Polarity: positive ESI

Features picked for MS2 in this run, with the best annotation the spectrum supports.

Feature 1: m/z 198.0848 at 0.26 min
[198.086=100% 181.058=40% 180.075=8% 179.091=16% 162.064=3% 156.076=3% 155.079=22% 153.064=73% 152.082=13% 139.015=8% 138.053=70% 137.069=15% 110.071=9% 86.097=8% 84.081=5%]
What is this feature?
C6H13N3O3, seen as [M+Na]+. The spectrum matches Citrulline, NC(=O)NCCCC(N)C(=O)O (MSI level 2). Class: Carboxylic acids and derivatives.
Annotated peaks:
- 198.086 = precursor
- 181.058 = C6H10N2NaO3+
- 180.075 = C6H11N3NaO2+
- 155.079 = C5H12N2NaO2+
- 153.064 = C5H10N2NaO2+
- 138.053 = C5H9NNaO2+
- 137.069 = C5H10N2NaO+

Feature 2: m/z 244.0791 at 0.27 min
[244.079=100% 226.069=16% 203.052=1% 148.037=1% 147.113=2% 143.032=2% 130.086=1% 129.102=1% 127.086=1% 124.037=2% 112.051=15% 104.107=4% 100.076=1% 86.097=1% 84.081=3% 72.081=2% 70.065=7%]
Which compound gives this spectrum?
Ion C8H15NNaO6+, likely [M+Na]+ of C8H15NO6; structure open. Likely class: Organooxygen compounds. (p = 0.96).
Structure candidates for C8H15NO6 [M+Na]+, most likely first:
- N-acetylglucosamine, CC(=O)NC1C(O)OC(CO)C(O)C1O 0.47
- N-Acetyl-D-Mannosamine, CC(=O)NC(C=O)C(O)C(O)C(O)CO 0.07
- CN(C=O)C1C(O)OC(CO)C(O)C1O 0.07
- none of these 0.39
Annotated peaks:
- 244.079 = precursor
- 226.069 = C8H13NNaO5+
- 203.052 = C6H12NaO6+
- 143.032 = C4H8NaO4+
- 130.086 = C6H12NO2+
- 124.037 = C4H7NNaO2+
- 104.107 = C5H14NO+
- 100.076 = C5H10NO+
- 86.097 = C5H12N+
- 84.081 = C5H10N+
- 72.081 = C4H10N+
- 70.065 = C4H8N+

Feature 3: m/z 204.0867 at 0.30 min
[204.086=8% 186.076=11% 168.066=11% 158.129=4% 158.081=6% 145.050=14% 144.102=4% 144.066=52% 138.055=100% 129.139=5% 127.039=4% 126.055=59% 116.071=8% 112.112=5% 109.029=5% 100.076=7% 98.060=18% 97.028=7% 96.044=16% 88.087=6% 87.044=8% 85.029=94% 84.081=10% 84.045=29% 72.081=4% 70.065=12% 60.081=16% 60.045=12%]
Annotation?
Ion formula C8H14NO5+; adduct and structure open. Likely class: Organooxygen compounds. Possibly formed in the source. (p = 1.00).
Annotated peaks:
- 204.086 = precursor
- 186.076 = C8H12NO4+
- 168.066 = C8H10NO3+
- 158.081 = C7H12NO3+
- 145.050 = C6H9O4+
- 144.066 = C6H10NO3+
- 138.055 = C7H8NO2+
- 127.039 = C6H7O3+
- 126.055 = C6H8NO2+
- 116.071 = C5H10NO2+
- 109.029 = C6H5O2+
- 100.076 = C5H10NO+
- 98.060 = C5H8NO+
- 97.028 = C5H5O2+
- 96.044 = C5H6NO+
- 87.044 = C4H7O2+
- 85.029 = C4H5O2+
- 84.081 = C5H10N+
- 84.045 = C4H6NO+
- 72.081 = C4H10N+
- 70.065 = C4H8N+
- 60.081 = C3H10N+
- 60.045 = C2H6NO+

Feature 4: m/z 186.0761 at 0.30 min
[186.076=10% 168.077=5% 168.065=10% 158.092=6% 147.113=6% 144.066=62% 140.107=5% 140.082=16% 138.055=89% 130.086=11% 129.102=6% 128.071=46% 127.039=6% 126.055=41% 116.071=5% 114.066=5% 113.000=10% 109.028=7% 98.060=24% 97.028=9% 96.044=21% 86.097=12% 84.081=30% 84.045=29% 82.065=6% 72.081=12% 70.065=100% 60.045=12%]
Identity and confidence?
Ion formula C8H12NO4+; adduct and structure open. Possibly formed in the source. (p = 1.00).
Annotated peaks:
- 186.076 = precursor
- 168.065 = C8H10NO3+
- 144.066 = C6H10NO3+
- 138.055 = C7H8NO2+
- 130.086 = C6H12NO2+
- 128.071 = C6H10NO2+
- 127.039 = C6H7O3+
- 126.055 = C6H8NO2+
- 116.071 = C5H10NO2+
- 109.028 = C6H5O2+
- 98.060 = C5H8NO+
- 97.028 = C5H5O2+
- 96.044 = C5H6NO+
- 86.097 = C5H12N+
- 84.081 = C5H10N+
- 84.045 = C4H6NO+
- 82.065 = C5H8N+
- 72.081 = C4H10N+
- 70.065 = C4H8N+
- 60.045 = C2H6NO+

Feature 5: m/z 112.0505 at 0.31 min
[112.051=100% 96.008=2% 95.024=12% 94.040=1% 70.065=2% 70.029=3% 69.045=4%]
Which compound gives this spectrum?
Ion formula C4H6N3O+; adduct and structure open. Likely class: Diazines. (p = 1.00).
Annotated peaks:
- 112.051 = precursor
- 95.024 = C4H3N2O+
- 94.040 = C4H4N3+
- 70.029 = C3H4NO+
- 69.045 = C3H5N2+

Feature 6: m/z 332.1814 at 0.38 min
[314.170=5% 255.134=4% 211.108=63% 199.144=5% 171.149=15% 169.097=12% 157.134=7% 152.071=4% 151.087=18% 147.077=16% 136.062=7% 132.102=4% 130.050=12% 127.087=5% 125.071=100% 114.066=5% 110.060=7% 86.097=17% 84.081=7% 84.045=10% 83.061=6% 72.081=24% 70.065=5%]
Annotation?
Ion C14H26N3O6+, likely [M+H]+ of C14H25N3O6; structure open. (p = 0.74).
Annotated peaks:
- 314.170 = C14H24N3O5+
- 255.134 = C12H19N2O4+
- 211.108 = C10H15N2O3+
- 199.144 = C10H19N2O2+
- 171.149 = C9H19N2O+
- 169.097 = C8H13N2O2+
- 157.134 = C8H17N2O+
- 152.071 = C8H10NO2+
- 151.087 = C8H11N2O+
- 147.077 = C5H11N2O3+
- 132.102 = C6H14NO2+
- 130.050 = C5H8NO3+
- 127.087 = C6H11N2O+
- 125.071 = C6H9N2O+
- 114.066 = C4H8N3O+
- 110.060 = C6H8NO+
- 86.097 = C5H12N+
- 84.081 = C5H10N+
- 84.045 = C4H6NO+
- 83.061 = C4H7N2+
- 72.081 = C4H10N+
- 70.065 = C4H8N+

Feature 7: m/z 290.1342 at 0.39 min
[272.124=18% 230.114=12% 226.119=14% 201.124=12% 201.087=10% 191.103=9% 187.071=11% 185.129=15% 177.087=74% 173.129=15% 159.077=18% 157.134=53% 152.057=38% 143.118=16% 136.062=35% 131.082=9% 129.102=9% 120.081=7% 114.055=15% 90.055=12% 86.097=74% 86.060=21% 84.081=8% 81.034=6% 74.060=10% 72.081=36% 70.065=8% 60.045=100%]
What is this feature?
Ion C11H20N3O6+, likely [M+H]+ of C11H19N3O6; structure open. (p = 0.96).
Structure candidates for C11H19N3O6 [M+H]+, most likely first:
- CC(=O)NC(C)C(=O)NC(CO)C(=O)NC(C)C(=O)O (in silico) 0.22
- none of these 0.78
Annotated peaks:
- 272.124 = C11H18N3O5+
- 230.114 = C9H16N3O4+
- 226.119 = C10H16N3O3+
- 201.124 = C9H17N2O3+
- 201.087 = C8H13N2O4+
- 191.103 = C7H15N2O4+
- 187.071 = C7H11N2O4+
- 185.129 = C9H17N2O2+
- 177.087 = C6H13N2O4+
- 173.129 = C8H17N2O2+
- 159.077 = C6H11N2O3+
- 157.134 = C8H17N2O+
- 143.118 = C7H15N2O+
- 131.082 = C5H11N2O2+
- 129.102 = C6H13N2O+
- 120.081 = C8H10N+
- 114.055 = C5H8NO2+
- 90.055 = C3H8NO2+
- 86.097 = C5H12N+
- 86.060 = C4H8NO+
- 84.081 = C5H10N+
- 81.034 = C5H5O+
- 74.060 = C3H8NO+
- 72.081 = C4H10N+
- 70.065 = C4H8N+
- 60.045 = C2H6NO+

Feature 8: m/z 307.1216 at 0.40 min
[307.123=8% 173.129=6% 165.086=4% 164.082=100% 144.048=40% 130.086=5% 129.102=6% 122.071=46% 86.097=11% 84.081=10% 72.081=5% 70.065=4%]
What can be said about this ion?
Ion C14H19N4O2S+, likely [M]+ of C14H19N4O2S; structure open. Likely class: Diazines. (p = 0.92).
Structure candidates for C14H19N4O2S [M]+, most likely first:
- CC(=O)Nc1nc(C)ncc1C[n+]1csc(CCO)c1C (in silico) 0.20
- CC(=O)OCCc1sc[n+](Cc2cnc(C)nc2N)c1C 0.07
- none of these 0.73
Annotated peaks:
- 307.123 = precursor
- 164.082 = C8H10N3O+
- 144.048 = C6H10NOS+
- 130.086 = C6H12NO2+
- 129.102 = C6H13N2O+
- 122.071 = C6H8N3+
- 86.097 = C5H12N+
- 84.081 = C5H10N+
- 72.081 = C4H10N+
- 70.065 = C4H8N+

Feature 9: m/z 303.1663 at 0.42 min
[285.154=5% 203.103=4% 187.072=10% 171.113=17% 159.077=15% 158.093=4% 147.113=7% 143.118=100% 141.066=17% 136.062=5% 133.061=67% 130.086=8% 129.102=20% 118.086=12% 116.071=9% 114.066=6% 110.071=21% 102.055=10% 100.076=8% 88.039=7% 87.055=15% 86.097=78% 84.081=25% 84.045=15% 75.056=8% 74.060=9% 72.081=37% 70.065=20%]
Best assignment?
Ion C12H23N4O5+, likely [M+H]+ of C12H22N4O5; structure open. Likely class: Polypeptides. (p = 0.98).
Annotated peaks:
- 203.103 = C8H15N2O4+
- 187.072 = C7H11N2O4+
- 171.113 = C8H15N2O2+
- 159.077 = C6H11N2O3+
- 158.093 = C6H12N3O2+
- 147.113 = C6H15N2O2+
- 143.118 = C7H15N2O+
- 141.066 = C6H9N2O2+
- 133.061 = C4H9N2O3+
- 130.086 = C6H12NO2+
- 129.102 = C6H13N2O+
- 118.086 = C5H12NO2+
- 116.071 = C5H10NO2+
- 114.066 = C4H8N3O+
- 110.071 = C5H8N3+
- 102.055 = C4H8NO2+
- 100.076 = C5H10NO+
- 88.039 = C3H6NO2+
- 87.055 = C3H7N2O+
- 86.097 = C5H12N+
- 84.081 = C5H10N+
- 84.045 = C4H6NO+
- 75.056 = C2H7N2O+
- 74.060 = C3H8NO+
- 72.081 = C4H10N+
- 70.065 = C4H8N+

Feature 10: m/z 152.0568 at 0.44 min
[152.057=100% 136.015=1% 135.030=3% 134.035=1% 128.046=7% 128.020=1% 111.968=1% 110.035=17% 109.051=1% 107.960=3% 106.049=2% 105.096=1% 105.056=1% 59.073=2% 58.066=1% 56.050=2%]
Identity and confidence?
Ion formula C5H6N5O+; adduct and structure open. (p = 0.99).
Annotated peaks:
- 152.057 = precursor
- 135.030 = C5H3N4O+
- 110.035 = C4H4N3O+
- 109.051 = C4H5N4+
- 56.050 = C3H6N+

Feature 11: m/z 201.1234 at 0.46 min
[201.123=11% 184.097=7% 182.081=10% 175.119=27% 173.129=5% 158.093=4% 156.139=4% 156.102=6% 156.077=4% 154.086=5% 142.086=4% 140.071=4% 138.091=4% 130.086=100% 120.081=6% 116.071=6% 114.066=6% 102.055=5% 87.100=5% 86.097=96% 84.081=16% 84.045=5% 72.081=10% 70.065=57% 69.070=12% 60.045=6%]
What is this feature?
Ion formula C9H17N2O3+; adduct and structure open. Likely class: Carboxylic acids and derivatives. Possibly formed in the source. (p = 0.99).
Annotated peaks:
- 201.123 = precursor
- 184.097 = C9H14NO3+
- 173.129 = C8H17N2O2+
- 156.102 = C8H14NO2+
- 154.086 = C8H12NO2+
- 142.086 = C7H12NO2+
- 140.071 = C7H10NO2+
- 138.091 = C8H12NO+
- 130.086 = C6H12NO2+
- 120.081 = C8H10N+
- 116.071 = C5H10NO2+
- 102.055 = C4H8NO2+
- 86.097 = C5H12N+
- 84.081 = C5H10N+
- 84.045 = C4H6NO+
- 72.081 = C4H10N+
- 70.065 = C4H8N+
- 69.070 = C5H9+
- 60.045 = C2H6NO+

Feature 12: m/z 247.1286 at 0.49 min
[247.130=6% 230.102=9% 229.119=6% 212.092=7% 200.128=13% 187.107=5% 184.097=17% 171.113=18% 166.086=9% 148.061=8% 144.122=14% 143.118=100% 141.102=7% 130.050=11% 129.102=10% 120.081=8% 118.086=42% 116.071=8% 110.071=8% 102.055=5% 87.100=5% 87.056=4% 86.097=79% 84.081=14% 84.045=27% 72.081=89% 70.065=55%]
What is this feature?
Level 3: related to the [M+H]+ ion of Gly-Ile, CCC(C)C(NC(=O)CN)C(=O)O, with +C2H2O2 (+58.0055 Da). Likely C10H18N2O5, observed as [M+H]+. Treat the relationship as a lead only.
Annotated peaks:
- 247.130 = precursor
- 230.102 = C10H16NO5+
- 229.119 = C10H17N2O4+
- 187.107 = C8H15N2O3+
- 184.097 = C9H14NO3+
- 171.113 = C8H15N2O2+
- 143.118 = C7H15N2O+
- 130.050 = C5H8NO3+
- 129.102 = C6H13N2O+
- 120.081 = C8H10N+
- 118.086 = C5H12NO2+
- 116.071 = C5H10NO2+
- 102.055 = C4H8NO2+
- 86.097 = C5H12N+
- 84.081 = C5H10N+
- 84.045 = C4H6NO+
- 72.081 = C4H10N+
- 70.065 = C4H8N+
